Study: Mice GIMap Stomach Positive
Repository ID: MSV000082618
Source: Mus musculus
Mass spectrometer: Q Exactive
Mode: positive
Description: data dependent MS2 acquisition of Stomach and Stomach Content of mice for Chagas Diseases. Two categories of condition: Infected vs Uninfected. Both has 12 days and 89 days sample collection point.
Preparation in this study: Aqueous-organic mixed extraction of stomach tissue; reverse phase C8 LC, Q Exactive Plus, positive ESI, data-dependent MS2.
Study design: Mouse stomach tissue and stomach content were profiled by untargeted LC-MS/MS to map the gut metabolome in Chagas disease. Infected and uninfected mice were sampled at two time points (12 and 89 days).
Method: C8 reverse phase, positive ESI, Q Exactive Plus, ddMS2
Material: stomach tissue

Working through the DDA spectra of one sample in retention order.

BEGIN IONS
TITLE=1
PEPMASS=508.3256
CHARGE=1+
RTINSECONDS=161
55.0545 43 C4H7+
67.0543 72 C5H7+
69.0699 23 C5H9+
70.0651 22 C4H8N+
71.0855 30 C5H11+
79.0541 37 C6H7+
81.0698 62 C6H9+
83.0854 22 C6H11+
86.0963 30 C5H12N+
91.0541 44 C7H7+
93.0697 37 C7H9+
95.0853 31 C7H11+
97.1011 32 C7H13+
104.1068 19 C5H14NO+
105.0697 26 C8H9+
107.0854 32 C8H11+
109.1010 36 C8H13+
119.0490 27 C8H7O+
123.0439 42 C7H7O2+
125.0959 31 C8H13O+
133.0646 20 C9H9O+
136.0755 95 C8H10NO+
147.0439 19 C9H7O2+
157.0645 19 C11H9O+
165.0544 60 C9H9O3+
182.0810 100 C9H12NO3+
184.0730 22 C9H12O4+•
277.2155 20 C18H29O2+
287.1639 17 C18H23O3+
293.2108 38 C18H29O3+
304.1902 23 C18H26NO3+
312.1950 34
367.2477 37 C21H35O5+
390.2270 58 C22H32NO5+
429.2026 23
490.3298 22
END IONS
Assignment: Tentative composition C28H46NO7+. Estimated probability 0.53.

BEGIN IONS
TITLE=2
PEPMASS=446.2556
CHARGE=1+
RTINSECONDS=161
55.0545 24 C4H7+
58.9951 13 C2H3S+
67.0542 36 C5H7+
69.0698 45 C5H9+
70.0651 21 C4H8N+
71.0854 13 C5H11+
72.0807 16 C4H10N+
79.0541 16 C6H7+
81.0697 34 C6H9+
83.0853 11 C6H11+
86.0057 12 C3H4NS+
86.0962 33 C5H12N+
91.0540 12 C7H7+
93.0697 20 C7H9+
95.0854 21 C7H11+
97.1010 11 C7H13+
100.0213 28 C4H6NS+
105.0697 10 C8H9+
107.0853 13 C8H11+
109.1009 22 C8H13+
119.0852 11 C9H11+
120.0654 13 C4H10NO3+
132.0112 10 C4H6NO2S+
146.0267 31 C5H8NO2S+
170.0995 25 C9H16NS+
204.1047 13 C9H18NO2S+
216.1048 56 C10H18NO2S+
228.1049 13 C11H18NO2S+
232.0996 11 C10H18NO3S+
240.1048 26 C12H18NO2S+
290.1412 10 C13H24NO4S+
307.2260 44 C19H31O3+
314.1414 19 C15H24NO4S+
318.1361 34 C14H24NO5S+
428.2454 88 C22H38NO5S+ loss of H2O
446.2556 100 C22H40NO6S+ (precursor)
END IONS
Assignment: Tentative composition C22H40NO6S+. Estimated probability 0.74.

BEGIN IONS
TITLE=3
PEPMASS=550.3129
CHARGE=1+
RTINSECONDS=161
56.0497 2
60.0809 18 C3H10N+
67.0542 2
70.0651 6 C4H8N+
71.0729 7
86.0962 63 C5H12N+
98.9840 4 H4O4P+
104.1067 100 C5H14NO+
124.9996 30 C2H6O4P+
132.1016 2
184.0730 97 C5H15NO4P+
532.2992 4
550.3113 30 C26H49NO9P+ (precursor)
END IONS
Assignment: The ion is C26H49NO9P+. Class: Glycerophospholipids. Estimated probability 0.93.

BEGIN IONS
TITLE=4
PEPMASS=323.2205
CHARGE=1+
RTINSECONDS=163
55.0544 40 C4H7+
67.0542 61 C5H7+
69.0698 34 C5H9+
79.0540 56 C6H7+
81.0697 100 C6H9+
83.0853 25 C6H11+
91.0540 45 C7H7+
93.0697 73 C7H9+
95.0489 31 C6H7O+
95.0853 74 C7H11+
97.1009 22 C7H13+
105.0696 44 C8H9+
107.0853 59 C8H11+
109.0645 32 C7H9O+
109.1009 40 C8H13+
111.0801 34 C7H11O+
117.0695 22 C9H9+
119.0852 43 C9H11+
121.1009 51 C9H13+
123.0801 24 C8H11O+
123.1165 19 C9H15+
125.0958 19 C8H13O+
131.0852 34 C10H11+
133.1008 30 C10H13+
135.0801 21 C9H11O+
135.1165 19 C10H15+
137.0958 21 C9H13O+
145.1009 26 C11H13+
147.1164 22 C11H15+
149.0958 21 C10H13O+
255.1738 19 C18H23O+ loss of CH8O3
273.1844 85 C18H25O2+ loss of CH6O2
291.1946 65 C18H27O3+ loss of CH4O
305.2102 69 C19H29O3+ loss of H2O
305.2465 19
323.2208 68 C19H31O4+ (precursor)
END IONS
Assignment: The ion is C19H31O4+. Estimated probability 1.00.

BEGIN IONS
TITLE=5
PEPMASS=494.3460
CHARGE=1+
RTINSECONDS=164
57.0337 4
60.0809 16 C3H10N+
67.0543 2
81.0697 2
85.0282 100 C4H5O2+
86.0963 3
95.0852 2
123.0438 58 C7H7O2+
144.1016 4 C7H14NO2+
149.0594 2
163.0752 2
333.2414 9 C21H33O3+
435.2730 4
494.3467 68 C28H48NO6+ (precursor)
END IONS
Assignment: Fragments are those of a acylcarnitine. Mass fits CAR 21:4;O2, C28H47NO6, as [M+H]+.
